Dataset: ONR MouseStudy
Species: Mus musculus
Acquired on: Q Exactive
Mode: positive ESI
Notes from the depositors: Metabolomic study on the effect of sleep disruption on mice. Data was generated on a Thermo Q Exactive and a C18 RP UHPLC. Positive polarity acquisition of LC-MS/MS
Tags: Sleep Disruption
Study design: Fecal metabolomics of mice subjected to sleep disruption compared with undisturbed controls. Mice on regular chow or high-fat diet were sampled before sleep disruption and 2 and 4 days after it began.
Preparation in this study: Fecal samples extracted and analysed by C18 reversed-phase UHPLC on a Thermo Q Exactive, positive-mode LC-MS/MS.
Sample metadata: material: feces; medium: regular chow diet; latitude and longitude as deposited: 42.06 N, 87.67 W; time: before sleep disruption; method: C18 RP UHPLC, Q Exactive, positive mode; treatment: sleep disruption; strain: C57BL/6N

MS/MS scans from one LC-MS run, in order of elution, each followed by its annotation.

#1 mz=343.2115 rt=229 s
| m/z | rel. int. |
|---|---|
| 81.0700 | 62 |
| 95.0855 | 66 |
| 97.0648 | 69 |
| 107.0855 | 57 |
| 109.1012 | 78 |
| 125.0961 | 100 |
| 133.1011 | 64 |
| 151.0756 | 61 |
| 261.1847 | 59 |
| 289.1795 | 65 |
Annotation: Likely formula C18H30O6 ([M+H]+, ion C18H31O6+).
Fragment ions: m/z 81.0700 C6H9+ | m/z 95.0855 C7H11+ | m/z 97.0648 C6H9O+ | m/z 107.0855 C8H11+ | m/z 109.1012 C8H13+ | m/z 125.0961 C8H13O+ | m/z 151.0756 C9H11O2+ | m/z 261.1847 C17H25O2+ (CH6O4 lost) | m/z 289.1795 C18H25O3+ (3 H2O lost)

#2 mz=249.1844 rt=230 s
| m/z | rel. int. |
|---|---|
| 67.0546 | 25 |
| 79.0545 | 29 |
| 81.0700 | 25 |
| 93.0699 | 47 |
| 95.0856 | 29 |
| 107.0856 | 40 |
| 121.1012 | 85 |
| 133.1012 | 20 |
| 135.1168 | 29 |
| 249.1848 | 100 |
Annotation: Ion formula C16H25O2+; adduct and structure open.
Fragment ions: m/z 67.0546 C5H7+ | m/z 79.0545 C6H7+ | m/z 81.0700 C6H9+ | m/z 93.0699 C7H9+ | m/z 95.0856 C7H11+ | m/z 107.0856 C8H11+ | m/z 135.1168 C10H15+ | m/z 249.1848 C16H25O2+ precursor

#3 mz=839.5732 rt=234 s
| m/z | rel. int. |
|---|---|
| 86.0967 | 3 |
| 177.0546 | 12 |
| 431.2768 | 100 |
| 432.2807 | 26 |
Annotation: No confident match or formula.

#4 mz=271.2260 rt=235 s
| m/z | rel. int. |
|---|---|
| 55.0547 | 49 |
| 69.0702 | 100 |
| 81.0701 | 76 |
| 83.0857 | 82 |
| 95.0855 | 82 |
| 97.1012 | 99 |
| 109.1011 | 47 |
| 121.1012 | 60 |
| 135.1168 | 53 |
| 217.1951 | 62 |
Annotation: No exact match. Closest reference: FA 16:1 ([M+H]+ 255.2319), shifted by +15.9949 (+O). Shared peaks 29, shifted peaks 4. So [M+H]+ of C16H30O3. Likely change: an extra oxygen (hydroxylated or oxidized form). The formula is firmer than the structure.
Fragment ions: m/z 55.0547 C4H7+ | m/z 69.0702 C5H9+ | m/z 81.0701 C6H9+ | m/z 83.0857 C6H11+ | m/z 95.0855 C7H11+ | m/z 97.1012 C7H13+ | m/z 109.1011 C8H13+ | m/z 135.1168 C10H15+

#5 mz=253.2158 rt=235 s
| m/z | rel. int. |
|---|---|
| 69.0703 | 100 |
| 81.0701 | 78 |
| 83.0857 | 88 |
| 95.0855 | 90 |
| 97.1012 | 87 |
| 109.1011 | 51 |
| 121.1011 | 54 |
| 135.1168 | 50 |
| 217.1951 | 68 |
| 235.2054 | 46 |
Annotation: Ion formula C16H29O2+; adduct and structure open. Class: Fatty Acyls.
Fragment ions: m/z 69.0703 C5H9+ | m/z 81.0701 C6H9+ | m/z 83.0857 C6H11+ | m/z 95.0855 C7H11+ | m/z 97.1012 C7H13+ | m/z 109.1011 C8H13+ | m/z 135.1168 C10H15+ | m/z 217.1951 C16H25+ (2 H2O lost) | m/z 235.2054 C16H27O+ (H2O lost)

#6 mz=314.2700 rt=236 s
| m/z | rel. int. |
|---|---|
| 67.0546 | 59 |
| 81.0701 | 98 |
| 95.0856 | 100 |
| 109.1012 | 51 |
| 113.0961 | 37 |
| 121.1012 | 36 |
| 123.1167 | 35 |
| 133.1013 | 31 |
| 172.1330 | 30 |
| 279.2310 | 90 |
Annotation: Ion formula C18H36NO3+; adduct and structure open.
Fragment ions: m/z 67.0546 C5H7+ | m/z 81.0701 C6H9+ | m/z 95.0856 C7H11+ | m/z 109.1012 C8H13+ | m/z 113.0961 C7H13O+ | m/z 123.1167 C9H15+ | m/z 172.1330 C9H18NO2+ | m/z 279.2310 C18H31O2+ (H2O + NH3 lost)

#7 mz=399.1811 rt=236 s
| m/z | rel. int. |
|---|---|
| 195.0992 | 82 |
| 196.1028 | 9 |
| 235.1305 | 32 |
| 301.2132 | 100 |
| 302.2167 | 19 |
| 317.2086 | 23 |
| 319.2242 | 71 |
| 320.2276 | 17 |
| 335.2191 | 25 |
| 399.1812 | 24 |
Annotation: Likely formula C18H32O6S ([M+Na]+, ion C18H32NaO6S+).
Fragment ions: m/z 195.0992 C9H16NaO3+ | m/z 235.1305 C12H20NaO3+ | m/z 301.2132 C18H30NaO2+ (H2O4S lost) | m/z 317.2086 C18H30NaO3+ (H2O3S lost) | m/z 319.2242 C18H32NaO3+ (SO3 lost) | m/z 335.2191 C18H32NaO4+ (O2S lost) | m/z 399.1812 C18H32NaO6S+ precursor

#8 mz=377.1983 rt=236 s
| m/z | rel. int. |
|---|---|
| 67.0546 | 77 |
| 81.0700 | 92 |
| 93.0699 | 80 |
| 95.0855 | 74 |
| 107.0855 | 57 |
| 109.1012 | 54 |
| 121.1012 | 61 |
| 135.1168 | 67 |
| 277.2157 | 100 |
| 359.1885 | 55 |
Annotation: Ion formula C18H33O6S+; adduct and structure open. Another ion of the same compound would help confirm this.
Fragment ions: m/z 67.0546 C5H7+ | m/z 81.0700 C6H9+ | m/z 93.0699 C7H9+ | m/z 95.0855 C7H11+ | m/z 107.0855 C8H11+ | m/z 109.1012 C8H13+ | m/z 135.1168 C10H15+ | m/z 277.2157 C18H29O2+ (H4O4S lost) | m/z 359.1885 C18H31O5S+ (H2O lost)

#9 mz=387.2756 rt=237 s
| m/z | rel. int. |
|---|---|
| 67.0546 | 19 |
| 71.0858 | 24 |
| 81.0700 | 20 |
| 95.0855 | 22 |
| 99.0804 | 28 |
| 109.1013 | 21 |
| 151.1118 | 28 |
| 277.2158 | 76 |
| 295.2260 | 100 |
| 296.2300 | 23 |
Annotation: Likely formula C21H38O6 ([M+H]+, ion C21H39O6+).
Fragment ions: m/z 67.0546 C5H7+ | m/z 71.0858 C5H11+ | m/z 81.0700 C6H9+ | m/z 95.0855 C7H11+ | m/z 99.0804 C6H11O+ | m/z 109.1013 C8H13+ | m/z 151.1118 C10H15O+ | m/z 277.2158 C18H29O2+ | m/z 295.2260 C18H31O3+ (C3H8O3 lost)

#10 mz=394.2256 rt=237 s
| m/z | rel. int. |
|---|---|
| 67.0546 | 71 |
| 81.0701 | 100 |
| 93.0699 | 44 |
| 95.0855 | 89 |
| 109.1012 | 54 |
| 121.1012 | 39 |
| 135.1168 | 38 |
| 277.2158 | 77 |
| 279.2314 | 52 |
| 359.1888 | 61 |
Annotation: Likely formula C18H32O6S ([M+NH4]+, ion C18H36NO6S+).
Fragment ions: m/z 67.0546 C5H7+ | m/z 81.0701 C6H9+ | m/z 93.0699 C7H9+ | m/z 95.0855 C7H11+ | m/z 109.1012 C8H13+ | m/z 135.1168 C10H15+ | m/z 359.1888 C18H31O5S+ (H2O + NH3 lost)

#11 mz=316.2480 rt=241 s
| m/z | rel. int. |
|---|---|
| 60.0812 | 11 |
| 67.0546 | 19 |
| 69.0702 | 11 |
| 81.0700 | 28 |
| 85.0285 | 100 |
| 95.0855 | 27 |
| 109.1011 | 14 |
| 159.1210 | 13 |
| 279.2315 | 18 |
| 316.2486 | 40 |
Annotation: acylcarnitine; CAR 10:0; C17H33NO4; [M+H]+. The spectrum gives chain length, not branching or attachment site.
Fragment ions: m/z 60.0812 C3H10N+ | m/z 67.0546 C5H7+ | m/z 69.0702 C5H9+ | m/z 81.0700 C6H9+ | m/z 85.0285 C4H5O2+ | m/z 95.0855 C7H11+ | m/z 109.1011 C8H13+ | m/z 316.2486 C17H34NO4+ precursor

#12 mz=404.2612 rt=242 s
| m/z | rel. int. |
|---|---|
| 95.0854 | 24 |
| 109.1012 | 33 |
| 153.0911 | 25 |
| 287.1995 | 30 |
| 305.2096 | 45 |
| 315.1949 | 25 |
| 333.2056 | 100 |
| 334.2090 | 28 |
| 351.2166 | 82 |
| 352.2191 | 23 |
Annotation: Likely formula C20H34O7 ([M+NH4]+, ion C20H38NO7+).
Fragment ions: m/z 95.0854 C7H11+ | m/z 109.1012 C8H13+ | m/z 153.0911 C9H13O2+ | m/z 287.1995 C19H27O2+ | m/z 305.2096 C19H29O3+ (CH9NO4 lost) | m/z 315.1949 C20H27O3+ (H11NO4 lost) | m/z 333.2056 C20H29O4+ (H9NO3 lost) | m/z 351.2166 C20H31O5+ (2 H2O + NH3 lost)

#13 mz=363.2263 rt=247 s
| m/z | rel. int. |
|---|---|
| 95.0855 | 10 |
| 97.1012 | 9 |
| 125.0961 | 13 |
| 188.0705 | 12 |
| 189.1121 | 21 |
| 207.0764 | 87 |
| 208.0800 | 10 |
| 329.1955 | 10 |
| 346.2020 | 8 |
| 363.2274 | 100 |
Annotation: Best formula C20H30N2O4 as [M+H]+; not identified further.
Fragment ions: m/z 95.0855 C7H11+ | m/z 97.1012 C7H13+ | m/z 125.0961 C8H13O+ | m/z 188.0705 C11H10NO2+ | m/z 189.1121 C9H17O4+ | m/z 207.0764 C10H11N2O3+ | m/z 346.2020 C20H28NO4+ (NH3 lost) | m/z 363.2274 C20H31N2O4+ precursor

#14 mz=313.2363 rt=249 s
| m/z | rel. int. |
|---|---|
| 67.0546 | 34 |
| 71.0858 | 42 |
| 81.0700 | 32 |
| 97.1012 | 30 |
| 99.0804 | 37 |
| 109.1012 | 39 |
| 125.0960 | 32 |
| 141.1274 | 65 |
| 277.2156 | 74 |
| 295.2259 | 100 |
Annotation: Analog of FA 18:2;O; mass difference +15.9949, +O. 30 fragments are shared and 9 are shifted. So [M+H]+ of C18H32O4. The scaffold is a hypothesis.
Fragment ions: m/z 67.0546 C5H7+ | m/z 71.0858 C5H11+ | m/z 81.0700 C6H9+ | m/z 97.1012 C7H13+ | m/z 99.0804 C6H11O+ | m/z 109.1012 C8H13+ | m/z 125.0960 C8H13O+ | m/z 277.2156 C18H29O2+ (2 H2O lost) | m/z 295.2259 C18H31O3+ (H2O lost)

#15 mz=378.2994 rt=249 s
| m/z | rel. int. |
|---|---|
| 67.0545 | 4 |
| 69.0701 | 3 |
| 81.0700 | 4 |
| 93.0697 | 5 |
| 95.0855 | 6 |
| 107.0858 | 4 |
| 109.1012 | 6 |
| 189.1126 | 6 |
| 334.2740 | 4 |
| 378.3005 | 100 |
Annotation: Ion formula C23H40NO3+; adduct and structure open.
Fragment ions: m/z 67.0545 C5H7+ | m/z 69.0701 C5H9+ | m/z 81.0700 C6H9+ | m/z 93.0697 C7H9+ | m/z 95.0855 C7H11+ | m/z 107.0858 C8H11+ | m/z 109.1012 C8H13+ | m/z 334.2740 C21H36NO2+ (C2H4O lost) | m/z 378.3005 C23H40NO3+ precursor

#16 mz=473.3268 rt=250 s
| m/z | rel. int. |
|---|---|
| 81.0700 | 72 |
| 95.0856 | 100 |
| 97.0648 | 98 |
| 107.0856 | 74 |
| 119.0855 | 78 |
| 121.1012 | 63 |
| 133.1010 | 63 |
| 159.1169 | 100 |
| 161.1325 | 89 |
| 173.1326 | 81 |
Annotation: Ion formula C29H45O5+; adduct and structure open.
Fragment ions: m/z 81.0700 C6H9+ | m/z 95.0856 C7H11+ | m/z 97.0648 C6H9O+ | m/z 107.0856 C8H11+ | m/z 119.0855 C9H11+ | m/z 159.1169 C12H15+ | m/z 161.1325 C12H17+ | m/z 173.1326 C13H17+

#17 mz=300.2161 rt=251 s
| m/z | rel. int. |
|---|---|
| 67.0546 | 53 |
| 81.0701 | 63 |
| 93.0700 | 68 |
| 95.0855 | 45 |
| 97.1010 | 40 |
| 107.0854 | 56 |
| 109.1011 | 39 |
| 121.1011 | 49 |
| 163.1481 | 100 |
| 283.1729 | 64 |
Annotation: Likely formula C16H26O4 ([M+NH4]+, ion C16H30NO4+).
Fragment ions: m/z 67.0546 C5H7+ | m/z 81.0701 C6H9+ | m/z 93.0700 C7H9+ | m/z 95.0855 C7H11+ | m/z 97.1010 C7H13+ | m/z 107.0854 C8H11+ | m/z 109.1011 C8H13+ | m/z 163.1481 C12H19+

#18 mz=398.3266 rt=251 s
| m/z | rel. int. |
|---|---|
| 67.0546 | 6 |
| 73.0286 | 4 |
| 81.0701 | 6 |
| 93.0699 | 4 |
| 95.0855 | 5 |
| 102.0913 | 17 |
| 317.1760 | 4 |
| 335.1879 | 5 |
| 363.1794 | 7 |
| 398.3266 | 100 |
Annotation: Ion formula C23H44NO4+; adduct and structure open.
Fragment ions: m/z 67.0546 C5H7+ | m/z 73.0286 C3H5O2+ | m/z 81.0701 C6H9+ | m/z 93.0699 C7H9+ | m/z 95.0855 C7H11+ | m/z 102.0913 C5H12NO+ | m/z 398.3266 C23H44NO4+ precursor

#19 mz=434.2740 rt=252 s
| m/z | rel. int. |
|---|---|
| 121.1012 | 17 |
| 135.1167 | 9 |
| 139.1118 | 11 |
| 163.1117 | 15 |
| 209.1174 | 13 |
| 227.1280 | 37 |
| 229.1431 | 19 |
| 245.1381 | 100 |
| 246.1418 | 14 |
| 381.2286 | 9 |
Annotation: Likely formula C21H36O8 ([M+NH4]+, ion C21H40NO8+).
Fragment ions: m/z 135.1167 C10H15+ | m/z 139.1118 C9H15O+ | m/z 163.1117 C11H15O+ | m/z 209.1174 C12H17O3+ | m/z 227.1280 C12H19O4+ | m/z 229.1431 C12H21O4+ | m/z 245.1381 C12H21O5+ | m/z 381.2286 C21H33O6+ (2 H2O + NH3 lost)

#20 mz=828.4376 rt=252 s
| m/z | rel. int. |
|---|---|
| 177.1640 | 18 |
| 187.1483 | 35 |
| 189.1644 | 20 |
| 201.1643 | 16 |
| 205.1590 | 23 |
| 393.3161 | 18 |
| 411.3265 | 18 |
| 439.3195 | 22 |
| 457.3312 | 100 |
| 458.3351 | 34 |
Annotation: Likely formula C41H62O16 ([M+NH4]+, ion C41H66NO16+).
Fragment ions: m/z 177.1640 C13H21+ | m/z 187.1483 C14H19+ | m/z 189.1644 C14H21+ | m/z 201.1643 C15H21+ | m/z 205.1590 C14H21O+ | m/z 393.3161 C28H41O+ | m/z 411.3265 C28H43O2+ | m/z 439.3195 C29H43O3+ | m/z 457.3312 C29H45O4+

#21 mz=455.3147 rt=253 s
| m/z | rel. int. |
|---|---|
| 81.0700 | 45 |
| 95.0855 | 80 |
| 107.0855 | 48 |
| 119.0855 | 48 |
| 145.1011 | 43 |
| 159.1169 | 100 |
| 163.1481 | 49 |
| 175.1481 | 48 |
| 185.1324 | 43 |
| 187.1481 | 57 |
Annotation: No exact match. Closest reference: Asiatic Acid, CC1CCC2(C(=O)O)CCC3(C)C(=CCC4C5(C)CC(O)C(O)C(C)(CO)C5CCC43C)C2C1C ([M+H-H2O]+ 471.3469), shifted by -16.0313 (-CH4). (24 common, 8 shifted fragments) Ion formula C29H43O4+. The formula is firmer than the structure.
Fragment ions: m/z 81.0700 C6H9+ | m/z 95.0855 C7H11+ | m/z 107.0855 C8H11+ | m/z 119.0855 C9H11+ | m/z 145.1011 C11H13+ | m/z 159.1169 C12H15+ | m/z 163.1481 C12H19+ | m/z 175.1481 C13H19+ | m/z 185.1324 C14H17+ | m/z 187.1481 C14H19+

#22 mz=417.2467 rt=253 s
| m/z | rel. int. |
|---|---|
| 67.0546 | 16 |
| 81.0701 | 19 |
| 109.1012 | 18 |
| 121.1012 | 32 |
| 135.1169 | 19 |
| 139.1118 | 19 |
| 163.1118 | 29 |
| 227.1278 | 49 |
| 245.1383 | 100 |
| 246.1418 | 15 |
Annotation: Likely formula C21H36O8 ([M+H]+, ion C21H37O8+).
Candidates for C21H36O8 [M+H]+, with the chance of each: 4-O-Methylbotcinolide, CCCCC(O)C=CC(=O)OC1C(C)OC(=O)C(C)C(O)C(C)(OC)C(O)C1C, p=13% | CCCCC(O)C=CC(=O)OC1C(C)OC(C)(C(O)C(C)C(=O)OC)C(O)C1C, p=7% | CCCCCC(O)C=CC(=O)OC1C(C)OC(C)(C(O)C(C)C(=O)O)C(O)C1C (in silico), p=4% | none of these, p=76%
Fragment ions: m/z 67.0546 C5H7+ | m/z 81.0701 C6H9+ | m/z 109.1012 C8H13+ | m/z 135.1169 C10H15+ | m/z 139.1118 C9H15O+ | m/z 163.1118 C11H15O+ | m/z 227.1278 C12H19O4+ | m/z 245.1383 C12H21O5+

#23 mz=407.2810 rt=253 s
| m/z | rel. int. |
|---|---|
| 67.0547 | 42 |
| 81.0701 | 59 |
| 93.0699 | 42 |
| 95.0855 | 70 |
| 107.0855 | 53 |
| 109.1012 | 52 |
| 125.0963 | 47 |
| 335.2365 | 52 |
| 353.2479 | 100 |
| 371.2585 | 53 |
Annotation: Likely formula C24H38O5 ([M+H]+, ion C24H39O5+).
Candidates for C24H38O5 [M+H]+, with the chance of each: CC(CCC(=O)O)C1CCC2C3C(=O)C(O)C4CC(O)CCC4(C)C3CCC12C, p=14% | 3alpha,12beta-Dihydroxy-11-oxo-5beta-cholan-24-oic Acid, CC(CCC(=O)O)C1CCC2C3CCC4CC(O)CCC4(C)C3C(=O)C(O)C12C, p=6% | 7-Ketodeoxycholic acid, CC(CCC(=O)O)C1CCC2C3C(=O)CC4CC(O)CCC4(C)C3CC(O)C12C, p=4% | CC(CCC(=O)O)C1CCC2C3CCC4CC(O)CCC4(C)C3CC(=O)OC12C, p=4% | none of these, p=72%
Fragment ions: m/z 67.0547 C5H7+ | m/z 81.0701 C6H9+ | m/z 93.0699 C7H9+ | m/z 95.0855 C7H11+ | m/z 107.0855 C8H11+ | m/z 109.1012 C8H13+ | m/z 125.0963 C8H13O+ | m/z 335.2365 C24H31O+ (H8O4 lost) | m/z 353.2479 C24H33O2+ (3 H2O lost) | m/z 371.2585 C24H35O3+ (2 H2O lost)

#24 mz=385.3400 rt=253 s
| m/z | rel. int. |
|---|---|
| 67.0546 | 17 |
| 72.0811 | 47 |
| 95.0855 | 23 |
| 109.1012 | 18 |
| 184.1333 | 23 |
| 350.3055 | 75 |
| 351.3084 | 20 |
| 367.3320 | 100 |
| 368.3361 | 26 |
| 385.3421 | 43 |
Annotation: Likely formula C22H44N2O3 ([M+H]+, ion C22H45N2O3+).
Fragment ions: m/z 67.0546 C5H7+ | m/z 72.0811 C4H10N+ | m/z 95.0855 C7H11+ | m/z 109.1012 C8H13+ | m/z 184.1333 C10H18NO2+ | m/z 350.3055 C22H40NO2+ (H2O + NH3 lost) | m/z 367.3320 C22H43N2O2+ (H2O lost) | m/z 385.3421 C22H45N2O3+ precursor

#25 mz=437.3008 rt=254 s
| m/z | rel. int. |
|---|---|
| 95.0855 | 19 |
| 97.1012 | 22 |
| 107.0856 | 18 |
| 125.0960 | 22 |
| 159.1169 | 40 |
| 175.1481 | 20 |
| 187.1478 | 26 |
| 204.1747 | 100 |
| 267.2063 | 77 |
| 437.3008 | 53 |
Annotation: The ion is best explained as C24H41N2O5+.
Fragment ions: m/z 95.0855 C7H11+ | m/z 97.1012 C7H13+ | m/z 107.0856 C8H11+ | m/z 125.0960 C8H13O+ | m/z 159.1169 C12H15+ | m/z 175.1481 C13H19+ | m/z 187.1478 C14H19+ | m/z 204.1747 C14H22N+ | m/z 267.2063 C15H27N2O2+ | m/z 437.3008 C24H41N2O5+ precursor

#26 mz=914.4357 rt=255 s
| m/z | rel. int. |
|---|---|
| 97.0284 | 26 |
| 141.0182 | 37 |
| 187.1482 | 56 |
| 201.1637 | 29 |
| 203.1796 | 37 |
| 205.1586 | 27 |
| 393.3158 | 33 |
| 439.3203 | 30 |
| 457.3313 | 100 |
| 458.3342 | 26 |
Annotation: Likely formula C44H64O19 ([M+NH4]+, ion C44H68NO19+).
Fragment ions: m/z 97.0284 C5H5O2+ | m/z 141.0182 C6H5O4+ | m/z 187.1482 C14H19+ | m/z 201.1637 C15H21+ | m/z 203.1796 C15H23+ | m/z 205.1586 C14H21O+ | m/z 393.3158 C28H41O+ | m/z 439.3203 C29H43O3+ | m/z 457.3313 C29H45O4+

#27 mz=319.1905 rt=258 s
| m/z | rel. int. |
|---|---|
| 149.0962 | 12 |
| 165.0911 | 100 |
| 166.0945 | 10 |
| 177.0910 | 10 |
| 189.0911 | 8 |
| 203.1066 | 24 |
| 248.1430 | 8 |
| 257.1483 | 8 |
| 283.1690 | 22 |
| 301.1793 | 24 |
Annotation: Ion formula C19H27O4+; adduct and structure open.
Fragment ions: m/z 149.0962 C10H13O+ | m/z 165.0911 C10H13O2+ | m/z 177.0910 C11H13O2+ | m/z 189.0911 C12H13O2+ | m/z 203.1066 C13H15O2+ | m/z 283.1690 C19H23O2+ (2 H2O lost) | m/z 301.1793 C19H25O3+ (H2O lost)

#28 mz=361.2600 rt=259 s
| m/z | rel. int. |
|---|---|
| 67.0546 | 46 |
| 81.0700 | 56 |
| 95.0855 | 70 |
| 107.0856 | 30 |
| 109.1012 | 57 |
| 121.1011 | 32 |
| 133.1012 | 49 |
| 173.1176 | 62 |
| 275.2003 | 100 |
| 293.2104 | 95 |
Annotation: Likely formula C19H36O6 ([M+H]+, ion C19H37O6+). Class: Fatty Acyls.
Fragment ions: m/z 67.0546 C5H7+ | m/z 81.0700 C6H9+ | m/z 95.0855 C7H11+ | m/z 107.0856 C8H11+ | m/z 109.1012 C8H13+ | m/z 173.1176 C9H17O3+ | m/z 275.2003 C18H27O2+ (CH10O4 lost) | m/z 293.2104 C18H29O3+ (CH8O3 lost)

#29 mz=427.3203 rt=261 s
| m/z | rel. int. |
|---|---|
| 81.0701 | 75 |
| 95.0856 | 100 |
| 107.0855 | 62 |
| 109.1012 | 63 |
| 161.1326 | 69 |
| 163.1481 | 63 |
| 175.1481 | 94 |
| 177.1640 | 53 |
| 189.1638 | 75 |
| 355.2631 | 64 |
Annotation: Ion formula C28H43O3+; adduct and structure open.
Fragment ions: m/z 81.0701 C6H9+ | m/z 95.0856 C7H11+ | m/z 107.0855 C8H11+ | m/z 109.1012 C8H13+ | m/z 161.1326 C12H17+ | m/z 163.1481 C12H19+ | m/z 175.1481 C13H19+ | m/z 177.1640 C13H21+ | m/z 189.1638 C14H21+ | m/z 355.2631 C24H35O2+ (C4H8O lost)

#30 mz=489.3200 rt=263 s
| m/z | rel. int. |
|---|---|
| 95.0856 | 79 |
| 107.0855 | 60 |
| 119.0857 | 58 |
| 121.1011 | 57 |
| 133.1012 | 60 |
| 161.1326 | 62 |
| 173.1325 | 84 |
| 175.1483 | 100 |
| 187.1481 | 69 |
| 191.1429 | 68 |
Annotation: Likely formula C29H44O6 ([M+H]+, ion C29H45O6+).
Candidates for C29H44O6 [M+H]+, with the chance of each: CC1(C)CCC2(C(=O)O)CCC3=C(CCC4C3(C)CCC3C4(C)CC(O)C(O)C3(C)C(=O)O)C2C1, p=16% | none of these, p=84%
Fragment ions: m/z 95.0856 C7H11+ | m/z 107.0855 C8H11+ | m/z 119.0857 C9H11+ | m/z 161.1326 C12H17+ | m/z 173.1325 C13H17+ | m/z 175.1483 C13H19+ | m/z 187.1481 C14H19+ | m/z 191.1429 C13H19O+

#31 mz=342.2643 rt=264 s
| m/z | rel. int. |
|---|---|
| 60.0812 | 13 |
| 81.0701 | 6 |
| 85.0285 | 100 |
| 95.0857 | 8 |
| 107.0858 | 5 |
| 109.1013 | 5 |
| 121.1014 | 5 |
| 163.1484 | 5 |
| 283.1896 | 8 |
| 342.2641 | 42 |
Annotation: acylcarnitine; CAR 12:1; C19H35NO4; [M+H]+.
Fragment ions: m/z 60.0812 C3H10N+ | m/z 81.0701 C6H9+ | m/z 85.0285 C4H5O2+ | m/z 95.0857 C7H11+ | m/z 107.0858 C8H11+ | m/z 109.1013 C8H13+ | m/z 163.1484 C12H19+ | m/z 283.1896 C16H27O4+ (C3H9N lost) | m/z 342.2641 C19H36NO4+ precursor

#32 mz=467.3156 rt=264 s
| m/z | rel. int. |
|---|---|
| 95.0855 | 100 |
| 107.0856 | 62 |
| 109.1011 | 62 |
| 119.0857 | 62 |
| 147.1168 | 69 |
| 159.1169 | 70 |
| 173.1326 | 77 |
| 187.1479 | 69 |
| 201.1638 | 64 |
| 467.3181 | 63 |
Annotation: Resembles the [M+H-H2O]+ spectrum of enoxolone (CC1(C(=O)O)CCC2(C)CCC3(C)C(=CC(=O)C4C5(C)CCC(O)C(C)(C)C5CCC43C)C2C1, m/z 453.3363); the precursor differs by +O -H2. 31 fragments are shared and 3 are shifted. That gives C30H43O4+. Likely change: CH2 oxidized to a carbonyl. The link is tentative.
Fragment ions: m/z 95.0855 C7H11+ | m/z 107.0856 C8H11+ | m/z 109.1011 C8H13+ | m/z 119.0857 C9H11+ | m/z 147.1168 C11H15+ | m/z 159.1169 C12H15+ | m/z 173.1326 C13H17+ | m/z 187.1479 C14H19+ | m/z 201.1638 C15H21+ | m/z 467.3181 C30H43O4+ precursor

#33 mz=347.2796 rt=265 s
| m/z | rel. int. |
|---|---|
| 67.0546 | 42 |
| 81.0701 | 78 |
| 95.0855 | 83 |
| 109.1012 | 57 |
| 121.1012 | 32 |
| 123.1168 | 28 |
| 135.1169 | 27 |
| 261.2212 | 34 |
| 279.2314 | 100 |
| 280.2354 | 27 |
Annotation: Likely formula C19H38O5 ([M+H]+, ion C19H39O5+). Class: Fatty Acyls.
Candidates for C19H38O5 [M+H]+, with the chance of each: methyl 9,10,18-trihydroxyoctadecanoate, COC(=O)CCCCCCCC(O)C(O)CCCCCCCCO, p=4% | 9,18-dihydroxy-10-methoxyoctadecanoic acid, COC(CCCCCCCCO)C(O)CCCCCCCC(=O)O, p=4% | 10,18-dihydroxy-9-methoxyoctadecanoic acid, COC(CCCCCCCC(=O)O)C(O)CCCCCCCCO, p=4% | none of these, p=88%
Fragment ions: m/z 67.0546 C5H7+ | m/z 81.0701 C6H9+ | m/z 95.0855 C7H11+ | m/z 109.1012 C8H13+ | m/z 123.1168 C9H15+ | m/z 135.1169 C10H15+ | m/z 261.2212 C18H29O+ (CH10O4 lost) | m/z 279.2314 C18H31O2+ (CH8O3 lost)

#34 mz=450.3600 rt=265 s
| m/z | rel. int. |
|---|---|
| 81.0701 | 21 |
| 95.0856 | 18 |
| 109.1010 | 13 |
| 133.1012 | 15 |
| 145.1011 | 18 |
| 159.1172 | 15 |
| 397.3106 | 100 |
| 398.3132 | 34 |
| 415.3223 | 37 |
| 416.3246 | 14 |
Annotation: Likely formula C27H44O4 ([M+NH4]+, ion C27H48NO4+). Class: Steroids and steroid derivatives.
Fragment ions: m/z 81.0701 C6H9+ | m/z 95.0856 C7H11+ | m/z 109.1010 C8H13+ | m/z 145.1011 C11H13+ | m/z 159.1172 C12H15+ | m/z 397.3106 C27H41O2+ (2 H2O + NH3 lost) | m/z 415.3223 C27H43O3+ (H2O + NH3 lost)

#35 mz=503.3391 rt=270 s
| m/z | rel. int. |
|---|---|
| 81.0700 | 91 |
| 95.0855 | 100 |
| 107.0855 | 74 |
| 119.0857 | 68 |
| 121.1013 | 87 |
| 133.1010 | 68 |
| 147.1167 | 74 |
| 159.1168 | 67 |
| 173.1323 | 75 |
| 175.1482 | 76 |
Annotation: Ion formula C30H47O6+; adduct and structure open.
Fragment ions: m/z 81.0700 C6H9+ | m/z 95.0855 C7H11+ | m/z 107.0855 C8H11+ | m/z 119.0857 C9H11+ | m/z 147.1167 C11H15+ | m/z 159.1168 C12H15+ | m/z 173.1323 C13H17+ | m/z 175.1482 C13H19+

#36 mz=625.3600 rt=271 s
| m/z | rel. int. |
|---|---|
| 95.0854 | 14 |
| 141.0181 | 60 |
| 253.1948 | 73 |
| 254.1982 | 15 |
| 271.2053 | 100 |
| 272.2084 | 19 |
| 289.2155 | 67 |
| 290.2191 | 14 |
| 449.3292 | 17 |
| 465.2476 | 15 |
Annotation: Likely formula C33H52O11 ([M+H]+, ion C33H53O11+). Class: Steroids and steroid derivatives.
Fragment ions: m/z 95.0854 C7H11+ | m/z 141.0181 C6H5O4+ | m/z 253.1948 C19H25+ | m/z 271.2053 C19H27O+ | m/z 289.2155 C19H29O2+ | m/z 465.2476 C25H37O8+

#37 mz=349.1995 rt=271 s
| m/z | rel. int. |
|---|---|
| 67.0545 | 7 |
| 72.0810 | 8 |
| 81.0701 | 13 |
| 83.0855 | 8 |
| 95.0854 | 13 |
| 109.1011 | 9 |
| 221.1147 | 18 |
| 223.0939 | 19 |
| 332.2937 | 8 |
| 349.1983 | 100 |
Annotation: Likely formula C18H30O5 ([M+Na]+, ion C18H30NaO5+).
Fragment ions: m/z 67.0545 C5H7+ | m/z 81.0701 C6H9+ | m/z 83.0855 C6H11+ | m/z 95.0854 C7H11+ | m/z 109.1011 C8H13+ | m/z 221.1147 C11H18NaO3+ | m/z 223.0939 C10H16NaO4+ | m/z 349.1983 C18H30NaO5+ precursor

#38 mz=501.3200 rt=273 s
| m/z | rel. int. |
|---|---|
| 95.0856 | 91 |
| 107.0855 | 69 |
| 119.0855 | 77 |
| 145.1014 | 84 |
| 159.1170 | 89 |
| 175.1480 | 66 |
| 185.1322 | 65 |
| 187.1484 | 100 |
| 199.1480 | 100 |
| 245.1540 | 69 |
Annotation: Ion formula C30H45O6+; adduct and structure open.
Fragment ions: m/z 95.0856 C7H11+ | m/z 107.0855 C8H11+ | m/z 119.0855 C9H11+ | m/z 145.1014 C11H13+ | m/z 159.1170 C12H15+ | m/z 175.1480 C13H19+ | m/z 185.1322 C14H17+ | m/z 187.1484 C14H19+ | m/z 199.1480 C15H19+ | m/z 245.1540 C16H21O2+
